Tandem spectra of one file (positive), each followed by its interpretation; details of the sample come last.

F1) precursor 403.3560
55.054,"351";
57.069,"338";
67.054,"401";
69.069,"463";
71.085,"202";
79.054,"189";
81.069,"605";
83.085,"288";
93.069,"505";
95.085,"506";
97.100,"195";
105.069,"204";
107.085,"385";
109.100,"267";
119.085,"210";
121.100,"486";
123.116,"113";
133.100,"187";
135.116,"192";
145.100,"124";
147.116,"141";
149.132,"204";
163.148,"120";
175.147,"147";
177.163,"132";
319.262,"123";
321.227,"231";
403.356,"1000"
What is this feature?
The ion is best explained as C27H47O2+. Retention time: 837 s.
Assigned peaks: 403.356 precursor; 319.262 C21H35O2+ (C6H12 lost); 177.163 C13H21+; 175.147 C13H19+; 163.148 C12H19+; 149.132 C11H17+; 147.116 C11H15+; 145.100 C11H13+; 135.116 C10H15+; 133.100 C10H13+; 123.116 C9H15+; 121.100 C9H13+; 119.085 C9H11+; 109.100 C8H13+; 107.085 C8H11+; 105.069 C8H9+; 97.100 C7H13+; 95.085 C7H11+; 93.069 C7H9+; 83.085 C6H11+; 81.069 C6H9+; 79.054 C6H7+; 71.085 C5H11+; 69.069 C5H9+; 67.054 C5H7+; 57.069 C4H9+; 55.054 C4H7+

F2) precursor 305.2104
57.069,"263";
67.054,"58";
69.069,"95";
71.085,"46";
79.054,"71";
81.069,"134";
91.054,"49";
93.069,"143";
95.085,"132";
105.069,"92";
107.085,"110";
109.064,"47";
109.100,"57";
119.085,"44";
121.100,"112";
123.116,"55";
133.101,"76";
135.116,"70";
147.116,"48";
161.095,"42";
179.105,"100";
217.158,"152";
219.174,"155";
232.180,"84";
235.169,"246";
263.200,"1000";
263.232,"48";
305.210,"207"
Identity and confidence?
The ion is C19H29O3+. Retention time: 769 s.
Assigned peaks: 305.210 precursor; 263.200 C17H27O2+ (C2H2O lost); 219.174 C15H23O+ (C4H6O2 lost); 217.158 C15H21O+ (C4H8O2 lost); 179.105 C11H15O2+ (C8H14O lost); 161.095 C11H13O+ (C8H16O2 lost); 147.116 C11H15+ (C8H14O3 lost); 135.116 C10H15+ (C9H14O3 lost); 133.101 C10H13+ (C9H16O3 lost); 123.116 C9H15+ (C10H14O3 lost); 121.100 C9H13+ (C10H16O3 lost); 119.085 C9H11+ (C10H18O3 lost); 109.100 C8H13+ (C11H16O3 lost); 109.064 C7H9O+ (C12H20O2 lost); 107.085 C8H11+ (C11H18O3 lost); 105.069 C8H9+; 95.085 C7H11+; 93.069 C7H9+; 91.054 C7H7+; 81.069 C6H9+; 79.054 C6H7+; 71.085 C5H11+; 69.069 C5H9+; 67.054 C5H7+; 57.069 C4H9+

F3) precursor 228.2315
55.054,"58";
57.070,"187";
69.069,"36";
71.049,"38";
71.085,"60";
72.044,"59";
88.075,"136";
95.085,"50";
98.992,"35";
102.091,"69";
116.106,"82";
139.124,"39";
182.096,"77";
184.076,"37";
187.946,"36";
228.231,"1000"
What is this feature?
Likely formula C14H29NO ([M+H]+, ion C14H30NO+). Likely class: Fatty Acyls. Retention time: 791 s.
Assigned peaks: 228.231 precursor; 116.106 C6H14NO+ (C8H16 lost); 102.091 C5H12NO+ (C9H18 lost); 95.085 C7H11+ (C7H19NO lost); 88.075 C4H10NO+ (C10H20 lost); 72.044 C3H6NO+ (C11H24 lost); 71.085 C5H11+ (C9H19NO lost); 71.049 C4H7O+ (C10H23N lost); 69.069 C5H9+ (C9H21NO lost); 57.070 C4H9+ (C10H21NO lost); 55.054 C4H7+ (C10H23NO lost)
Structure candidates for C14H29NO [M+H]+, most likely first: Tetradecanamide, CCCCCCCCCCCCCC(N)=O: 0.30; NN-Dimethyllauramide, CCCCCCCCCCCC(=O)N(C)C: 0.18; none of these: 0.52

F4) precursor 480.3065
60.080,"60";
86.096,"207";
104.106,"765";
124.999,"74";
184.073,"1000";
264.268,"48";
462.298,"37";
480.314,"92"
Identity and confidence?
[M+H]+ of LPC 15:1, C23H46NO7P (rule-based lipid annotation). Double-bond position and branching are not determined. Retention time: 774 s.
Assigned peaks: 184.073 C5H15NO4P+; 124.999 C2H6O4P+; 104.106 C5H14NO+; 86.096 C5H12N+; 60.080 C3H10N+

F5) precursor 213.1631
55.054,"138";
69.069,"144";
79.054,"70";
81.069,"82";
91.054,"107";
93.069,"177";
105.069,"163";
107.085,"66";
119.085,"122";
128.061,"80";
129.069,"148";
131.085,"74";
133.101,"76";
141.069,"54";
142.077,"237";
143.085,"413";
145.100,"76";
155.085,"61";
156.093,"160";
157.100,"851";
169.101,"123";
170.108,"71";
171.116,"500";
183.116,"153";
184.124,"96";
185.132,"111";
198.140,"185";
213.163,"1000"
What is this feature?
The ion is C16H21+. Retention time: 828 s.
Assigned peaks: 213.163 precursor; 198.140 C15H18+•; 185.132 C14H17+ (C2H4 lost); 184.124 C14H16+•; 183.116 C14H15+ (C2H6 lost); 171.116 C13H15+ (C3H6 lost); 169.101 C13H13+ (C3H8 lost); 157.100 C12H13+ (C4H8 lost); 156.093 C12H12+•; 155.085 C12H11+ (C4H10 lost); 145.100 C11H13+ (C5H8 lost); 143.085 C11H11+ (C5H10 lost); 142.077 C11H10+•; 141.069 C11H9+ (C5H12 lost); 133.101 C10H13+ (C6H8 lost); 131.085 C10H11+ (C6H10 lost); 129.069 C10H9+ (C6H12 lost); 119.085 C9H11+ (C7H10 lost); 107.085 C8H11+ (C8H10 lost); 105.069 C8H9+ (C8H12 lost); 93.069 C7H9+ (C9H12 lost); 91.054 C7H7+ (C9H14 lost); 81.069 C6H9+ (C10H12 lost); 79.054 C6H7+ (C10H14 lost); 69.069 C5H9+ (C11H12 lost); 55.054 C4H7+ (C12H14 lost)

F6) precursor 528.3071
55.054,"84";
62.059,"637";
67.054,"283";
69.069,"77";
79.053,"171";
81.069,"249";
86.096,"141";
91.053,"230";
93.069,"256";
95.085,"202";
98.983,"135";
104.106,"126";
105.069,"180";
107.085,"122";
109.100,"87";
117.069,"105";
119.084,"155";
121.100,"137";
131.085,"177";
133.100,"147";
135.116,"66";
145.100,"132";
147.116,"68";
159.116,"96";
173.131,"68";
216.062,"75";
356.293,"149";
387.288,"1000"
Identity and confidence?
LPE 22:5, C27H46NO7P, [M+H]+; lysophosphatidylethanolamine by its class-specific fragments. Retention time: 789 s.
Assigned peaks: 387.288 C25H39O3+ (C2H8NO4P lost); 356.293 C24H38NO+ (C3H9O6P lost); 216.062 C5H15NO6P+; 173.131 C13H17+; 159.116 C12H15+; 147.116 C11H15+; 145.100 C11H13+; 135.116 C10H15+; 133.100 C10H13+; 131.085 C10H11+; 121.100 C9H13+; 119.084 C9H11+; 117.069 C9H9+; 109.100 C8H13+; 107.085 C8H11+; 105.069 C8H9+; 98.983 H4O4P+; 95.085 C7H11+; 93.069 C7H9+; 91.053 C7H7+; 81.069 C6H9+; 79.053 C6H7+; 69.069 C5H9+; 67.054 C5H7+; 62.059 C2H8NO+; 55.054 C4H7+

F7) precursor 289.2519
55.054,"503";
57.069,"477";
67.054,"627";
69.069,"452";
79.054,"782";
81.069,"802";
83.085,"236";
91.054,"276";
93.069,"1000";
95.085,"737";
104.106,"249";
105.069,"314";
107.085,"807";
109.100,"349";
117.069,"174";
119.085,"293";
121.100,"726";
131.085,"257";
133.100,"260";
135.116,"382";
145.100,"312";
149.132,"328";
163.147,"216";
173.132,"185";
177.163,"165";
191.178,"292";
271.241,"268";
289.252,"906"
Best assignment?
The ion is C20H33O+. Likely class: Prenol lipids. Retention time: 819 s.
Assigned peaks: 289.252 precursor; 271.241 C20H31+ (H2O lost); 191.178 C14H23+ (C6H10O lost); 177.163 C13H21+ (C7H12O lost); 173.132 C13H17+ (C7H16O lost); 163.147 C12H19+ (C8H14O lost); 149.132 C11H17+ (C9H16O lost); 145.100 C11H13+ (C9H20O lost); 135.116 C10H15+ (C10H18O lost); 133.100 C10H13+ (C10H20O lost); 131.085 C10H11+ (C10H22O lost); 121.100 C9H13+ (C11H20O lost); 119.085 C9H11+ (C11H22O lost); 117.069 C9H9+ (C11H24O lost); 109.100 C8H13+ (C12H20O lost); 107.085 C8H11+ (C12H22O lost); 105.069 C8H9+ (C12H24O lost); 95.085 C7H11+ (C13H22O lost); 93.069 C7H9+ (C13H24O lost); 91.054 C7H7+ (C13H26O lost); 83.085 C6H11+; 81.069 C6H9+; 79.054 C6H7+; 69.069 C5H9+; 67.054 C5H7+; 57.069 C4H9+; 55.054 C4H7+

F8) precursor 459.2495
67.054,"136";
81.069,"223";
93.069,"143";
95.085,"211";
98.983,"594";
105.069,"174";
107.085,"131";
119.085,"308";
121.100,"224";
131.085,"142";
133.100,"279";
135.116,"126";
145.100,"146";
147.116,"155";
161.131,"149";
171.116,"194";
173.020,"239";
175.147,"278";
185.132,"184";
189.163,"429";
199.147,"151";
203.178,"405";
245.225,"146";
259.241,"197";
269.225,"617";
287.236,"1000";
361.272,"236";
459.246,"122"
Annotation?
[M+H]+ of LPA 20:4, C23H39O7P. Retention time: 834 s.
Assigned peaks: 459.246 precursor; 361.272 C23H37O3+ (H3PO4 lost); 287.236 C20H31O+ (C3H9O6P lost); 269.225 C20H29+ (C3H11O7P lost); 259.241 C19H31+; 245.225 C18H29+; 203.178 C15H23+; 199.147 C15H19+; 189.163 C14H21+; 185.132 C14H17+; 175.147 C13H19+; 173.020 C3H10O6P+; 171.116 C13H15+; 161.131 C12H17+; 147.116 C11H15+; 145.100 C11H13+; 135.116 C10H15+; 133.100 C10H13+; 131.085 C10H11+; 121.100 C9H13+; 119.085 C9H11+; 107.085 C8H11+; 105.069 C8H9+; 98.983 H4O4P+; 95.085 C7H11+; 93.069 C7H9+; 81.069 C6H9+; 67.054 C5H7+

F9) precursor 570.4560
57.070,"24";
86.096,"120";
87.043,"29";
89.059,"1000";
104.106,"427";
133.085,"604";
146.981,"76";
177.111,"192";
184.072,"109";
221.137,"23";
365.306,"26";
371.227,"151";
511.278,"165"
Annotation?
The ion is C29H64NO9+. Likely class: Organooxygen compounds. Retention time: 811 s.
Assigned peaks: 184.072 C9H12O4+•; 177.111 C8H17O4+; 133.085 C6H13O3+; 89.059 C4H9O2+

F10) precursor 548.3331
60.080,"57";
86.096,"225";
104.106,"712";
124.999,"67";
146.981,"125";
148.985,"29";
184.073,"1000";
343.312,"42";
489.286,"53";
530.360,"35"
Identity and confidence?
The ion is C27H51NO8P+. Retention time: 812 s.
Assigned peaks: 184.073 C5H15NO4P+; 124.999 C2H6O4P+; 104.106 C5H14NO+; 86.096 C5H12N+; 60.080 C3H10N+

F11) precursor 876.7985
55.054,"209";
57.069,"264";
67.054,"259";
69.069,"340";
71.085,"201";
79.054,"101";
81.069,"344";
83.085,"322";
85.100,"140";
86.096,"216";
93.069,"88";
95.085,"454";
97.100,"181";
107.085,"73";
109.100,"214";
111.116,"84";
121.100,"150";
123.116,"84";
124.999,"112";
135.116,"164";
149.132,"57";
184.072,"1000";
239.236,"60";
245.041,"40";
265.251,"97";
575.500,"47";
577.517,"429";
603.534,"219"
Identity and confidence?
The ion is best explained as C55H106NO6+. Retention time: 830 s.
Assigned peaks: 575.500 C37H67O4+; 265.251 C18H33O+; 239.236 C16H31O+; 184.072 C9H12O4+•; 149.132 C11H17+; 135.116 C10H15+; 123.116 C9H15+; 121.100 C9H13+; 111.116 C8H15+; 109.100 C8H13+; 107.085 C8H11+; 97.100 C7H13+; 95.085 C7H11+; 93.069 C7H9+; 86.096 C5H12N+; 85.100 C6H13+; 83.085 C6H11+; 81.069 C6H9+; 79.054 C6H7+; 71.085 C5H11+; 69.069 C5H9+; 67.054 C5H7+; 57.069 C4H9+; 55.054 C4H7+

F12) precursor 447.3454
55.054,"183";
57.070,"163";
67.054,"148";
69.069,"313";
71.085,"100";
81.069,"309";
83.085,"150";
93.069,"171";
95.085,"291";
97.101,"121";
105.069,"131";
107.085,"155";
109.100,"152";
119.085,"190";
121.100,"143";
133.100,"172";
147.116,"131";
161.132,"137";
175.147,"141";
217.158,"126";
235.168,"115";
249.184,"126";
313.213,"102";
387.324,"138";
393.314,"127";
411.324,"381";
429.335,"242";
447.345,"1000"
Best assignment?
The ion is C28H47O4+. Retention time: 831 s.
Assigned peaks: 447.345 precursor; 429.335 C28H45O3+ (H2O lost); 411.324 C28H43O2+ (2 H2O lost); 387.324 C26H43O2+ (C2H4O2 lost); 249.184 C16H25O2+ (C12H22O2 lost); 235.168 C15H23O2+; 217.158 C15H21O+; 175.147 C13H19+; 161.132 C12H17+; 147.116 C11H15+; 133.100 C10H13+; 121.100 C9H13+; 119.085 C9H11+; 109.100 C8H13+; 107.085 C8H11+; 105.069 C8H9+; 97.101 C7H13+; 95.085 C7H11+; 93.069 C7H9+; 83.085 C6H11+; 81.069 C6H9+; 71.085 C5H11+; 69.069 C5H9+; 67.054 C5H7+; 57.070 C4H9+; 55.054 C4H7+

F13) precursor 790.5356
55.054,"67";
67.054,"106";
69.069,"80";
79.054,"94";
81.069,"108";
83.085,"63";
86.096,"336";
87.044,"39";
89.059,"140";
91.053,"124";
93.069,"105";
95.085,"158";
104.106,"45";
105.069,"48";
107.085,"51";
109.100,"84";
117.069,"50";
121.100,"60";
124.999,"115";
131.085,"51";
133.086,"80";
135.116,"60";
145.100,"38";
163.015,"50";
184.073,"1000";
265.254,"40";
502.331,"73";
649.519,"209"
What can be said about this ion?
The ion is C45H77NO8P+. Likely class: Glycerophospholipids. Retention time: 808 s.
Assigned peaks: 184.073 C5H15NO4P+; 163.015 C5H8O4P+; 135.116 C10H15+; 131.085 C10H11+; 124.999 C2H6O4P+; 121.100 C9H13+; 117.069 C9H9+; 109.100 C8H13+; 107.085 C8H11+; 105.069 C8H9+; 104.106 C5H14NO+; 95.085 C7H11+; 93.069 C7H9+; 91.053 C7H7+; 86.096 C5H12N+; 83.085 C6H11+; 81.069 C6H9+; 79.054 C6H7+; 69.069 C5H9+; 67.054 C5H7+; 55.054 C4H7+

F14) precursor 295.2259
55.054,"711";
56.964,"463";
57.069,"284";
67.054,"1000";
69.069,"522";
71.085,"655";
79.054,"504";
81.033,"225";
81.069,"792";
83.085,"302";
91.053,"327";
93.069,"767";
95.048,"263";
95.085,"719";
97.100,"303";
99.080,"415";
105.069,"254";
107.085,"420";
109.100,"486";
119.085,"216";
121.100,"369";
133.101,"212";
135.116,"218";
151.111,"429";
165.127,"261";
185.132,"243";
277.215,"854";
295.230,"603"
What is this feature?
[M+H]+ of FA 18:3;O, C18H30O3; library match, given at the level the spectrum supports. Retention time: 767 s.
Assigned peaks: 277.215 C18H29O2+ (H2O lost); 165.127 C11H17O+ (C7H14O2 lost); 151.111 C10H15O+ (C8H16O2 lost); 135.116 C10H15+ (C8H16O3 lost); 133.101 C10H13+ (C8H18O3 lost); 121.100 C9H13+ (C9H18O3 lost); 119.085 C9H11+ (C9H20O3 lost); 109.100 C8H13+ (C10H18O3 lost); 107.085 C8H11+ (C10H20O3 lost); 105.069 C8H9+ (C10H22O3 lost); 99.080 C6H11O+ (C12H20O2 lost); 97.100 C7H13+ (C11H18O3 lost); 95.085 C7H11+; 95.048 C6H7O+; 93.069 C7H9+; 91.053 C7H7+; 83.085 C6H11+; 81.069 C6H9+; 81.033 C5H5O+; 79.054 C6H7+; 71.085 C5H11+; 69.069 C5H9+; 67.054 C5H7+; 57.069 C4H9+; 55.054 C4H7+

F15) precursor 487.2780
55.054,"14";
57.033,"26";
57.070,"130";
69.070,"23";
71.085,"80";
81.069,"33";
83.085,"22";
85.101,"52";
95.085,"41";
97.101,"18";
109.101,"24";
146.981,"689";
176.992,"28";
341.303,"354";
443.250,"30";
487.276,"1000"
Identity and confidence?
The ion is C23H45NaO7P+. Likely class: Glycerophospholipids. Possibly formed in the source. Retention time: 826 s.
Assigned peaks: 487.276 precursor; 443.250 C21H41NaO6P+ (C2H4O lost); 341.303 C21H41O3+ (C2H4NaO4P lost); 176.992 C3H7NaO5P+; 146.981 C2H5NaO4P+; 95.085 C7H11+; 85.101 C6H13+; 81.069 C6H9+; 71.085 C5H11+; 57.070 C4H9+

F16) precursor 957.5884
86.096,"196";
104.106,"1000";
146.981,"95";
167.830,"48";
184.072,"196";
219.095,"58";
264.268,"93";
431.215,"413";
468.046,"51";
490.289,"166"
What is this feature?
The ion is C44H92N2NaO14P2+. Likely class: Glycerophospholipids. Retention time: 777 s.
Assigned peaks: 264.268 C18H34N+; 146.981 C2H5NaO4P+; 104.106 C5H14NO+; 86.096 C5H12N+

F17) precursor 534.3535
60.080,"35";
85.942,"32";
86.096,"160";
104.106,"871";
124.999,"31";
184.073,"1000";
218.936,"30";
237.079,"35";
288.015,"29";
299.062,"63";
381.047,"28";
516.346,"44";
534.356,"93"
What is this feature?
Fragments are those of a lysophosphatidylcholine. Mass fits LPC 19:2, C27H52NO7P, as [M+H]+. The chain is known only by its carbons and double bonds. Retention time: 798 s.
Assigned peaks: 534.356 precursor; 184.073 C5H15NO4P+; 104.106 C5H14NO+; 86.096 C5H12N+

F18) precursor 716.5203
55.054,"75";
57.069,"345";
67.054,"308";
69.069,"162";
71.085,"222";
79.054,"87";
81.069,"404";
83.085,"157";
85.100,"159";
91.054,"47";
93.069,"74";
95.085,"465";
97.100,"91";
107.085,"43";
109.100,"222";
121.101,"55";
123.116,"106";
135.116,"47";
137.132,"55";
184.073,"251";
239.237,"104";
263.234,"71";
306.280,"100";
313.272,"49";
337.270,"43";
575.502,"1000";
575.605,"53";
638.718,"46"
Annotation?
The ion is C39H75NO8P+. Likely class: Glycerophospholipids. Retention time: 807 s.
Assigned peaks: 313.272 C19H37O3+; 184.073 C5H15NO4P+; 137.132 C10H17+; 135.116 C10H15+; 123.116 C9H15+; 121.101 C9H13+; 109.100 C8H13+; 107.085 C8H11+; 97.100 C7H13+; 95.085 C7H11+; 93.069 C7H9+; 91.054 C7H7+; 85.100 C6H13+; 83.085 C6H11+; 81.069 C6H9+; 79.054 C6H7+; 71.085 C5H11+; 69.069 C5H9+; 67.054 C5H7+; 57.069 C4H9+; 55.054 C4H7+

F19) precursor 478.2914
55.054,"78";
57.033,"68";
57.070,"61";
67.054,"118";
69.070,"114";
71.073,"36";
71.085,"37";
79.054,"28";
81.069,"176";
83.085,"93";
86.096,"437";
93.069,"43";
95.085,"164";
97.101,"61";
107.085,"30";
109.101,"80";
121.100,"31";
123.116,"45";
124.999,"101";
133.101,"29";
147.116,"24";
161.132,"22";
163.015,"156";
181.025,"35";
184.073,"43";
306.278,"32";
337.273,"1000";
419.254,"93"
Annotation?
Lipid: LPE 18:2 (C23H44NO7P, [M+H]+). Retention time: 782 s.
Assigned peaks: 419.254 C21H40O6P+ (C2H5NO lost); 163.015 C5H8O4P+; 123.116 C9H15+; 109.101 C8H13+; 97.101 C7H13+; 95.085 C7H11+; 93.069 C7H9+; 83.085 C6H11+; 81.069 C6H9+; 69.070 C5H9+; 67.054 C5H7+; 57.070 C4H9+; 57.033 C3H5O+; 55.054 C4H7+

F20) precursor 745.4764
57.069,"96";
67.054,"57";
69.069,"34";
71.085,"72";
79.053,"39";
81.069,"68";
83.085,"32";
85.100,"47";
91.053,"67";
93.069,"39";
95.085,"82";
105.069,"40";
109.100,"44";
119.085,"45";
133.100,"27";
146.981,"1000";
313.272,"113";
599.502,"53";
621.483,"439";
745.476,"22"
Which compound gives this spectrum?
The ion is C41H71NaO8P+. This ion alone may not settle the call. Retention time: 791 s.
Assigned peaks: 745.476 precursor; 621.483 C39H66NaO4+ (C2H5O4P lost); 313.272 C19H37O3+; 146.981 C2H5NaO4P+; 119.085 C9H11+; 109.100 C8H13+; 95.085 C7H11+; 91.053 C7H7+; 85.100 C6H13+; 81.069 C6H9+; 71.085 C5H11+; 67.054 C5H7+; 57.069 C4H9+

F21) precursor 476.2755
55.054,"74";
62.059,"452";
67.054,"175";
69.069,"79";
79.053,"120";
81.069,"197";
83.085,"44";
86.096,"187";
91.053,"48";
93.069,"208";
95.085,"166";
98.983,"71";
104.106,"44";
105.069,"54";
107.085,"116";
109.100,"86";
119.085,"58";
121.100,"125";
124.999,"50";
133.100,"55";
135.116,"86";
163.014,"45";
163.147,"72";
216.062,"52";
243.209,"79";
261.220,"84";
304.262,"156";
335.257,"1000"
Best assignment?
lysophosphatidylethanolamine; LPE 18:3; C23H42NO7P; [M+H]+. Retention time: 777 s.
Assigned peaks: 335.257 C21H35O3+ (C2H8NO4P lost); 304.262 C20H34NO+ (C3H9O6P lost); 261.220 C18H29O+; 243.209 C18H27+; 216.062 C5H15NO6P+; 163.147 C12H19+; 163.014 C5H8O4P+; 135.116 C10H15+; 133.100 C10H13+; 121.100 C9H13+; 119.085 C9H11+; 109.100 C8H13+; 107.085 C8H11+; 105.069 C8H9+; 98.983 H4O4P+; 95.085 C7H11+; 93.069 C7H9+; 91.053 C7H7+; 83.085 C6H11+; 81.069 C6H9+; 79.053 C6H7+; 69.069 C5H9+; 67.054 C5H7+; 62.059 C2H8NO+; 55.054 C4H7+

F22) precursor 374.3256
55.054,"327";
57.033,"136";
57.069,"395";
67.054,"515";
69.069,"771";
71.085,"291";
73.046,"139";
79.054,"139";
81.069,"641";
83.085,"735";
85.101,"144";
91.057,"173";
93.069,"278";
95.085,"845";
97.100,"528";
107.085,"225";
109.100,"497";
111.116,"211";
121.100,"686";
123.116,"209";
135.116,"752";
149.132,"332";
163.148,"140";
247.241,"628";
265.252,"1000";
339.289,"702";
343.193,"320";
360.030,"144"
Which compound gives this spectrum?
Tentative composition C21H44NO4+. This ion alone may not settle the call. Retention time: 829 s.
Assigned peaks: 265.252 C18H33O+ (C3H11NO3 lost); 247.241 C18H31+ (C3H13NO4 lost); 163.148 C12H19+; 149.132 C11H17+; 135.116 C10H15+; 123.116 C9H15+; 121.100 C9H13+; 111.116 C8H15+; 109.100 C8H13+; 107.085 C8H11+; 97.100 C7H13+; 95.085 C7H11+; 93.069 C7H9+; 85.101 C6H13+; 83.085 C6H11+; 81.069 C6H9+; 79.054 C6H7+; 71.085 C5H11+; 69.069 C5H9+; 67.054 C5H7+; 57.069 C4H9+; 57.033 C3H5O+; 55.054 C4H7+

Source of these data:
Source: Homo sapiens
Instrument: Orbitrap Fusion Lumos
Group: suite 2 material C
Extract: cold ethanol protein precipitation
Method: C18 HSS T3, positive mode
Material: plasma (NIST RM 8231 suite)
Dataset: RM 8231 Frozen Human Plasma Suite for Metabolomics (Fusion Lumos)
